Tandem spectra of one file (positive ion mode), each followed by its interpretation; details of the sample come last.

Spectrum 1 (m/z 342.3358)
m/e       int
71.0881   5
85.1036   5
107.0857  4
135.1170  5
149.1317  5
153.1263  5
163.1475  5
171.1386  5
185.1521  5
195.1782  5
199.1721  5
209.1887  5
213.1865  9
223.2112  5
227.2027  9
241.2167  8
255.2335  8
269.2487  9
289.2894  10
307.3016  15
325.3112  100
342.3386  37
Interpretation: Ion formula C21H44NO2+; adduct and structure open. (p = 0.99). RT = 241 s.
Structure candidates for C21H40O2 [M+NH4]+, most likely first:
10-[(1R,2S)-2-octylcyclopropyl]decanoic acid, CCCCCCCCC1CC1CCCCCCCCCC(=O)O: 10%
none of these: 90%
Peak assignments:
342.3386: C21H44NO2+ precursor
325.3112: C21H41O2+
307.3016: C21H39O+
289.2894: C21H37+
269.2487: C17H33O2+
255.2335: C16H31O2+
241.2167: C15H29O2+
213.1865: C13H25O2+
171.1386: C10H19O2+
163.1475: C12H19+
135.1170: C10H15+
107.0857: C8H11+

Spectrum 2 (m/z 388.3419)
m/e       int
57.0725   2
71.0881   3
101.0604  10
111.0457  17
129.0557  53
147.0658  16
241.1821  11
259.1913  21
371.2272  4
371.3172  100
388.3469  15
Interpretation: Ion formula C22H46NO4+; adduct and structure open. Likely class: Fatty Acyls. (p = 1.00). RT = 251 s.
Peak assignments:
388.3469: C22H46NO4+ precursor
371.3172: C22H43O4+
259.1913: C14H27O4+
147.0658: C6H11O4+
129.0557: C6H9O3+
101.0604: C5H9O2+

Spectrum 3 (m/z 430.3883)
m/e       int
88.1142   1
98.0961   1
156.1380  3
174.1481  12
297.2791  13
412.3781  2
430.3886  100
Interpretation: C25H52NO4+; most likely C25H51NO4 as [M+H]+. No structure assigned. Likely class: Fatty Acyls. (p = 0.98). RT = 256 s.
Structure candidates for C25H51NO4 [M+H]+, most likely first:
CCCCCCCCCCCCCCCC(=O)OC(C)CN(CC(C)O)CC(C)O (in silico): 17%
none of these: 83%
Peak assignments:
430.3886: C25H52NO4+ precursor
412.3781: C25H50NO3+
297.2791: C19H37O2+
156.1380: C9H18NO+
98.0961: C6H12N+

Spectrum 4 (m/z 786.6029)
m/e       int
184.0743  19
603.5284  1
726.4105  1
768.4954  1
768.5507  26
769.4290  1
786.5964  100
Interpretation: [M+H]+ of PC 36:2, C44H84NO8P (rule-based lipid annotation). RT = 260 s.
Peak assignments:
786.5964: C44H85NO8P+ precursor
184.0743: C5H15NO4P+

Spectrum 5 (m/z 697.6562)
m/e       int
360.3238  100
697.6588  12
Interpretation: Ion formula C44H86N2NaO2+; adduct and structure open. This ion alone may not settle the call. (p = 0.92). RT = 273 s.
Peak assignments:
697.6588: C44H86N2NaO2+ precursor
360.3238: C22H43NNaO+

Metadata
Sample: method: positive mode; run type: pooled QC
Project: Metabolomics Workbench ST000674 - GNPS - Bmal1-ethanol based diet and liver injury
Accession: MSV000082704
